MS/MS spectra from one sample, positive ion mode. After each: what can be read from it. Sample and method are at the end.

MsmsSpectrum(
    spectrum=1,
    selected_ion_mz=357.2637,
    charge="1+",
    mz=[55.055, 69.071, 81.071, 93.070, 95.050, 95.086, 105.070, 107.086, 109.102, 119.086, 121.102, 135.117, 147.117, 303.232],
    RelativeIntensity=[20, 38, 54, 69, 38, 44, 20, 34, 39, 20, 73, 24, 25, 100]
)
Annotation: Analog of FA 18:1;O2; mass difference +42.0106, +C2H2O. 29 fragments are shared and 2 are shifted. Likely C20H36O5, observed as [M+H]+. The link is tentative. Collision energy 27.5.
Assigned peaks: 55.055: C4H7+; 69.071: C5H9+; 81.071: C6H9+; 93.070: C7H9+; 95.086: C7H11+; 105.070: C8H9+; 107.086: C8H11+; 109.102: C8H13+; 119.086: C9H11+; 121.102: C9H13+; 135.117: C10H15+; 147.117: C11H15+; 303.232: C20H31O2+ (loss of 3 H2O)

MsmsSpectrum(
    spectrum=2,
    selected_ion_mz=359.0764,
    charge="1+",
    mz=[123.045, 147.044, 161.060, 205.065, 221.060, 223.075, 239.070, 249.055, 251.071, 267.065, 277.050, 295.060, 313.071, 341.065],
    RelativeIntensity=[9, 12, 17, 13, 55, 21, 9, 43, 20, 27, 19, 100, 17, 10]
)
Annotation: Ion formula C18H15O8+; adduct and structure open. Estimated probability 1.00. Collision energy 27.5.
Assigned peaks: 123.045: C7H7O2+; 147.044: C9H7O2+; 161.060: C10H9O2+ (loss of C8H6O6); 205.065: C15H9O+ (loss of C3H6O7); 221.060: C15H9O2+ (loss of C3H6O6); 223.075: C15H11O2+ (loss of C3H4O6); 239.070: C15H11O3+ (loss of C3H4O5); 249.055: C16H9O3+ (loss of C2H6O5); 251.071: C16H11O3+ (loss of C2H4O5); 267.065: C16H11O4+ (loss of C2H4O4); 277.050: C17H9O4+ (loss of CH6O4); 295.060: C17H11O5+ (loss of CH2O2 + H2O); 313.071: C17H13O6+ (loss of CH2O2)

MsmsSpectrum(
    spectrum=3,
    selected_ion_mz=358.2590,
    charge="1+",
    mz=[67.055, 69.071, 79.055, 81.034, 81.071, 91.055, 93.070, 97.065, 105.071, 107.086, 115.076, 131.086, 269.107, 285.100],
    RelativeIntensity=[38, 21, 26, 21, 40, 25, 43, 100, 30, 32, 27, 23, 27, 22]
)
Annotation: Ion C19H36NO5+, likely [M+NH4]+ of C19H32O5; structure open. Estimated probability 0.92. Collision energy 27.5.
Assigned peaks: 67.055: C5H7+; 69.071: C5H9+; 79.055: C6H7+; 81.034: C5H5O+; 81.071: C6H9+; 91.055: C7H7+; 93.070: C7H9+; 97.065: C6H9O+; 105.071: C8H9+; 107.086: C8H11+; 115.076: C6H11O2+; 131.086: C10H11+

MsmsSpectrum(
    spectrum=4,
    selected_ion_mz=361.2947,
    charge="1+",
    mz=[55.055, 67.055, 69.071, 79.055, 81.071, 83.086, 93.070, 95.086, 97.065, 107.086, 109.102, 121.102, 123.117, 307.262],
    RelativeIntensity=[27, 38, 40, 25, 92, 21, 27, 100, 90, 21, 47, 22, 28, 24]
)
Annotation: Ion C20H41O5+, likely [M+H]+ of C20H40O5; structure open. Estimated probability 0.93. Collision energy 27.5.
Assigned peaks: 55.055: C4H7+; 67.055: C5H7+; 69.071: C5H9+; 79.055: C6H7+; 81.071: C6H9+; 83.086: C6H11+; 93.070: C7H9+; 95.086: C7H11+; 97.065: C6H9O+; 107.086: C8H11+; 109.102: C8H13+; 121.102: C9H13+; 123.117: C9H15+

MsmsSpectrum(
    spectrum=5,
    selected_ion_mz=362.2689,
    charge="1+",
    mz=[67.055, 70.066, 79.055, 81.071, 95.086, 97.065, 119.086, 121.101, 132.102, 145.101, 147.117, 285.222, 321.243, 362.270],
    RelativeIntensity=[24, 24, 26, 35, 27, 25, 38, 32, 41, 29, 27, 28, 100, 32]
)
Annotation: Ion formula C22H36NO3+; adduct and structure open. Estimated probability 0.99. Collision energy 27.5.
Assigned peaks: 67.055: C5H7+; 70.066: C4H8N+; 79.055: C6H7+; 81.071: C6H9+; 95.086: C7H11+; 97.065: C6H9O+; 119.086: C9H11+; 121.101: C9H13+; 132.102: C6H14NO2+; 145.101: C11H13+; 147.117: C11H15+; 285.222: C20H29O+ (loss of C2H7NO2); 321.243: C20H33O3+ (loss of C2H3N); 362.270: C22H36NO3+ (precursor)

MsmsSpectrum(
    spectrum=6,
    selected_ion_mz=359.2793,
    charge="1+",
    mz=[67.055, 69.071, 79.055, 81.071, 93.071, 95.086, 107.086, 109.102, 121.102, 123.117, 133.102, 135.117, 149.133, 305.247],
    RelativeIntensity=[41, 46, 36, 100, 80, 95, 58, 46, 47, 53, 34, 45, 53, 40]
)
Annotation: Ion C20H39O5+, likely [M+H]+ of C20H38O5; structure open. Estimated probability 0.72. Collision energy 27.5.
Assigned peaks: 67.055: C5H7+; 69.071: C5H9+; 79.055: C6H7+; 81.071: C6H9+; 93.071: C7H9+; 95.086: C7H11+; 107.086: C8H11+; 109.102: C8H13+; 121.102: C9H13+; 123.117: C9H15+; 133.102: C10H13+; 135.117: C10H15+; 149.133: C11H17+

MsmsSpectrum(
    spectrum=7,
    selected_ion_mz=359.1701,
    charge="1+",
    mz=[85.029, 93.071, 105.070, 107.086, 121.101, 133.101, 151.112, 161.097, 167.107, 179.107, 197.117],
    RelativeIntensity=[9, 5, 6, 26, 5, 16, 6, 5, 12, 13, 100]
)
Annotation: Ion C17H27O8+, likely [M+H]+ of C17H26O8; structure open. Estimated probability 0.99. Collision energy 27.5.
Assigned peaks: 85.029: C4H5O2+; 93.071: C7H9+; 105.070: C8H9+; 107.086: C8H11+; 121.101: C9H13+; 133.101: C10H13+; 151.112: C10H15O+; 161.097: C11H13O+ (loss of C6H14O7); 167.107: C10H15O2+ (loss of C7H12O6); 179.107: C11H15O2+ (loss of C6H12O6); 197.117: C11H17O3+ (loss of C6H10O5)

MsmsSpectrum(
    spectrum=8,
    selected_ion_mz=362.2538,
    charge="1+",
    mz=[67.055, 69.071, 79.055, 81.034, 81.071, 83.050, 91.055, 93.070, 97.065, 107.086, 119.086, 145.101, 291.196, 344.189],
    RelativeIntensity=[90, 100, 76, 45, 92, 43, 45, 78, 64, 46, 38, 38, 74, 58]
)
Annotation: Ion formula C18H36NO6+; adduct and structure open. Estimated probability 0.99. Collision energy 27.5.
Assigned peaks: 67.055: C5H7+; 69.071: C5H9+; 79.055: C6H7+; 81.034: C5H5O+; 81.071: C6H9+; 83.050: C5H7O+; 91.055: C7H7+; 93.070: C7H9+; 97.065: C6H9O+; 107.086: C8H11+; 119.086: C9H11+; 145.101: C11H13+; 291.196: C18H27O3+ (loss of H9NO3)

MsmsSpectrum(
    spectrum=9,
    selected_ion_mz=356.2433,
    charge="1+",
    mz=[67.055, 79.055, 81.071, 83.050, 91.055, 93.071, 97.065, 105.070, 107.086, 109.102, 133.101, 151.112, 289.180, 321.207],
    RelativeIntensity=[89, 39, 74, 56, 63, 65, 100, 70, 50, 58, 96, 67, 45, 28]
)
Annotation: Ion C19H34NO5+, likely [M+NH4]+ of C19H30O5; structure open. Estimated probability 0.97. Collision energy 27.5.
Assigned peaks: 67.055: C5H7+; 79.055: C6H7+; 81.071: C6H9+; 83.050: C5H7O+; 91.055: C7H7+; 93.071: C7H9+; 97.065: C6H9O+; 105.070: C8H9+; 107.086: C8H11+; 109.102: C8H13+; 133.101: C10H13+; 151.112: C10H15O+; 321.207: C19H29O4+ (loss of H2O + NH3)

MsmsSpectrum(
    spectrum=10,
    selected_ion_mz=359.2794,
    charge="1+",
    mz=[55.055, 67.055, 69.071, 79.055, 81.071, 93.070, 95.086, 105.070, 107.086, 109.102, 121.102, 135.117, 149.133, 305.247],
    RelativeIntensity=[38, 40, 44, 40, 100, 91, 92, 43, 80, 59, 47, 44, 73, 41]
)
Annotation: Ion C20H39O5+, likely [M+H]+ of C20H38O5; structure open. Estimated probability 0.72. Collision energy 27.5.
Assigned peaks: 55.055: C4H7+; 67.055: C5H7+; 69.071: C5H9+; 79.055: C6H7+; 81.071: C6H9+; 93.070: C7H9+; 95.086: C7H11+; 105.070: C8H9+; 107.086: C8H11+; 109.102: C8H13+; 121.102: C9H13+; 135.117: C10H15+; 149.133: C11H17+

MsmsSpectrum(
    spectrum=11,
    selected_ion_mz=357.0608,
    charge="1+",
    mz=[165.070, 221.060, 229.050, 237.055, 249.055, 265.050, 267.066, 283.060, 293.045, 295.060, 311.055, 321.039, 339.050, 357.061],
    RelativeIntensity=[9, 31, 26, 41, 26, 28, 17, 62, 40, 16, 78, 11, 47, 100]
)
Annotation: Ion C18H13O8+, likely [M+H]+ of C18H12O8; structure open. Estimated probability 0.99. Collision energy 27.5.
Assigned peaks: 165.070: C13H9+ (loss of C5H4O8); 221.060: C15H9O2+ (loss of C3H4O6); 229.050: C13H9O4+ (loss of C5H4O4); 237.055: C15H9O3+ (loss of C3H4O5); 249.055: C16H9O3+ (loss of C2H4O5); 265.050: C16H9O4+ (loss of C2H4O4); 267.066: C16H11O4+ (loss of C2H2O4); 283.060: C16H11O5+ (loss of C2H2O3); 293.045: C17H9O5+ (loss of CH2O2 + H2O); 295.060: C17H11O5+ (loss of CH2O3); 311.055: C17H11O6+ (loss of CH2O2); 339.050: C18H11O7+ (loss of H2O); 357.061: C18H13O8+ (precursor)

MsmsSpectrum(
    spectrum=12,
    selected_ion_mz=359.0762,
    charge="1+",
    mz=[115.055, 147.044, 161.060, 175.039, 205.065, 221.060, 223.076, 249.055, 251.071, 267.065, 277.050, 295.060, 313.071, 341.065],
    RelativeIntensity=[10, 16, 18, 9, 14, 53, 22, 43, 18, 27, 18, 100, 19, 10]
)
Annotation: Ion formula C18H15O8+; adduct and structure open. Estimated probability 1.00. Collision energy 27.5.
Assigned peaks: 115.055: C9H7+; 147.044: C9H7O2+; 161.060: C10H9O2+ (loss of C8H6O6); 175.039: C10H7O3+ (loss of C8H8O5); 205.065: C15H9O+ (loss of C3H6O7); 221.060: C15H9O2+ (loss of C3H6O6); 223.076: C15H11O2+ (loss of C3H4O6); 249.055: C16H9O3+ (loss of C2H6O5); 251.071: C16H11O3+ (loss of C2H4O5); 267.065: C16H11O4+ (loss of C2H4O4); 277.050: C17H9O4+ (loss of CH6O4); 295.060: C17H11O5+ (loss of CH2O2 + H2O); 313.071: C17H13O6+ (loss of CH2O2)

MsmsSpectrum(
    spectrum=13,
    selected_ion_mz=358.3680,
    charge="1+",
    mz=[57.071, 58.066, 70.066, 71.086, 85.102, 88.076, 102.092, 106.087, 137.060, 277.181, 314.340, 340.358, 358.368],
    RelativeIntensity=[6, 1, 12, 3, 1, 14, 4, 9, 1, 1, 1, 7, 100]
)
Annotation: Ion formula C22H48NO2+; adduct and structure open. Estimated probability 1.00. Collision energy 27.5.
Assigned peaks: 57.071: C4H9+; 71.086: C5H11+; 85.102: C6H13+; 340.358: C22H46NO+ (loss of H2O); 358.368: C22H48NO2+ (precursor)

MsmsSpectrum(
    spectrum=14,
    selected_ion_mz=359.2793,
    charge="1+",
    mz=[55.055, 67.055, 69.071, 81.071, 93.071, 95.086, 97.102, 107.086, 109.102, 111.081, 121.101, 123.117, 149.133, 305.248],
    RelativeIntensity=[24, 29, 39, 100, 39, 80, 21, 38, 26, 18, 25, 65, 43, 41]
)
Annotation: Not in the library, but it fragments like FA 18:1;O2 offset by +44.0262 = +C2H4O. (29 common, 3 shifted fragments) That gives C20H38O5 ([M+H]+). The scaffold is a hypothesis. Collision energy 27.5.
Assigned peaks: 55.055: C4H7+; 67.055: C5H7+; 69.071: C5H9+; 81.071: C6H9+; 93.071: C7H9+; 95.086: C7H11+; 97.102: C7H13+; 107.086: C8H11+; 109.102: C8H13+; 111.081: C7H11O+; 121.101: C9H13+; 123.117: C9H15+; 149.133: C11H17+; 305.248: C20H33O2+ (loss of 3 H2O)

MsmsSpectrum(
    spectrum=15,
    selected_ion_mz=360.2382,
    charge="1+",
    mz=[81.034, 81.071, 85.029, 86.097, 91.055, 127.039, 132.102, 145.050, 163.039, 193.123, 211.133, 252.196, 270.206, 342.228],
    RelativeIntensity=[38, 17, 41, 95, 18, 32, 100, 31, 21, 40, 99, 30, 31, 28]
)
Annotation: Ion C18H34NO6+, likely [M+H]+ of C18H33NO6; structure open. Class: Carboxylic acids and derivatives. Estimated probability 0.94. Collision energy 27.5.
Assigned peaks: 81.034: C5H5O+; 81.071: C6H9+; 85.029: C4H5O2+; 86.097: C5H12N+; 91.055: C7H7+; 127.039: C6H7O3+; 132.102: C6H14NO2+; 145.050: C6H9O4+; 163.039: C9H7O3+ (loss of C9H27NO3); 193.123: C12H17O2+ (loss of C6H17NO4); 211.133: C12H19O3+ (loss of C6H15NO3); 252.196: C15H26NO2+ (loss of C3H8O4); 270.206: C15H28NO3+ (loss of C3H6O3); 342.228: C18H32NO5+ (loss of H2O)

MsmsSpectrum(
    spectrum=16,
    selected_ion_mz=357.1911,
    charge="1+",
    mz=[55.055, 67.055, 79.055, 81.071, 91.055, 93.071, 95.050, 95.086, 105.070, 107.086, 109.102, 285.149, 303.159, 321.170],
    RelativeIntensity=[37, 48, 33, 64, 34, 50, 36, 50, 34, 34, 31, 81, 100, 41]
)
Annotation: Ion C18H29O7+, likely [M+H]+ of C18H28O7; structure open. Estimated probability 0.80. Collision energy 27.5.
Assigned peaks: 55.055: C4H7+; 67.055: C5H7+; 79.055: C6H7+; 81.071: C6H9+; 91.055: C7H7+; 93.071: C7H9+; 95.050: C6H7O+; 95.086: C7H11+; 105.070: C8H9+; 107.086: C8H11+; 109.102: C8H13+; 285.149: C18H21O3+ (loss of H8O4); 303.159: C18H23O4+ (loss of 3 H2O); 321.170: C18H25O5+ (loss of 2 H2O)

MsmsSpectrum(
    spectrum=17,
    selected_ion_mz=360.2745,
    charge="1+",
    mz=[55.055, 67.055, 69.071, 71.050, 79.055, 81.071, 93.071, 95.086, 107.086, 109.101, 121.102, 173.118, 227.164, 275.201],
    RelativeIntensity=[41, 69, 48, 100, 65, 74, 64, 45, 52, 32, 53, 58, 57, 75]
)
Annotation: Ion C19H38NO5+, likely [M+NH4]+ of C19H34O5; structure open. Class: Fatty Acyls. Estimated probability 0.96. Collision energy 27.5.
Assigned peaks: 55.055: C4H7+; 67.055: C5H7+; 69.071: C5H9+; 71.050: C4H7O+; 79.055: C6H7+; 81.071: C6H9+; 93.071: C7H9+; 95.086: C7H11+; 107.086: C8H11+; 109.101: C8H13+; 121.102: C9H13+; 173.118: C9H17O3+ (loss of C10H21NO2); 227.164: C13H23O3+ (loss of C6H15NO2)

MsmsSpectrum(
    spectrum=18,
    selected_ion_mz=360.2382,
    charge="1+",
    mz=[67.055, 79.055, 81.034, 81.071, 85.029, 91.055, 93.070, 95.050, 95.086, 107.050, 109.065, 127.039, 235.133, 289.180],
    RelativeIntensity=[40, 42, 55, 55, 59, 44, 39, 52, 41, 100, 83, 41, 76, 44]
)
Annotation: Ion C18H34NO6+, likely [M+NH4]+ of C18H30O6; structure open. Estimated probability 0.95. Collision energy 27.5.
Assigned peaks: 67.055: C5H7+; 79.055: C6H7+; 81.034: C5H5O+; 81.071: C6H9+; 85.029: C4H5O2+; 91.055: C7H7+; 93.070: C7H9+; 95.050: C6H7O+; 95.086: C7H11+; 107.050: C7H7O+; 109.065: C7H9O+; 127.039: C6H7O3+; 289.180: C18H25O3+ (loss of H9NO3)

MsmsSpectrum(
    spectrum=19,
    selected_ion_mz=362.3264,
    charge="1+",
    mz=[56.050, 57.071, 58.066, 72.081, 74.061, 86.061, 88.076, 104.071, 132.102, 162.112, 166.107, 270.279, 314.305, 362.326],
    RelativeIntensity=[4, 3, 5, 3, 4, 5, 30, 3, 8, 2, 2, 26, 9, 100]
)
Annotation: Ion formula C20H44NO4+; adduct and structure open. Class: Organonitrogen compounds. Estimated probability 0.97. Collision energy 27.5.
Assigned peaks: 56.050: C3H6N+; 57.071: C4H9+; 58.066: C3H8N+; 72.081: C4H10N+; 74.061: C3H8NO+; 86.061: C4H8NO+; 88.076: C4H10NO+; 104.071: C4H10NO2+; 132.102: C6H14NO2+; 162.112: C7H16NO3+; 166.107: C6H16NO4+ (loss of C14H28); 270.279: C17H36NO+ (loss of C3H8O3); 362.326: C20H44NO4+ (precursor)
Possible structures for C20H43NO4 [M+H]+ (probability): 3-[2,3-dihydroxypropyl(tetradecyl)amino]propane-1,2-diol, CCCCCCCCCCCCCCN(CC(O)CO)CC(O)CO: 0.23; something else: 0.77

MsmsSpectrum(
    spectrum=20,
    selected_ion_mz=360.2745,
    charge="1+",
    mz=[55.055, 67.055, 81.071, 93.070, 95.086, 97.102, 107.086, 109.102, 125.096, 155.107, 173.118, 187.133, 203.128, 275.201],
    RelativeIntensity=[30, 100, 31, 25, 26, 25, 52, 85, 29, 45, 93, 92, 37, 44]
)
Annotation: Ion C19H38NO5+, likely [M+NH4]+ of C19H34O5; structure open. Class: Fatty Acyls. Estimated probability 0.96. Collision energy 27.5.
Assigned peaks: 55.055: C4H7+; 67.055: C5H7+; 81.071: C6H9+; 93.070: C7H9+; 95.086: C7H11+; 97.102: C7H13+; 107.086: C8H11+; 109.102: C8H13+; 125.096: C8H13O+; 155.107: C9H15O2+; 173.118: C9H17O3+ (loss of C10H21NO2); 187.133: C10H19O3+ (loss of C9H19NO2); 203.128: C10H19O4+ (loss of C9H19NO); 275.201: C18H27O2+ (loss of CH11NO3)

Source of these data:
Species named by the depositors: Canna indica
Acquired on: Q Exactive
Title: Reference metabolome of Canna indica, several tissues, redundant spectra removed
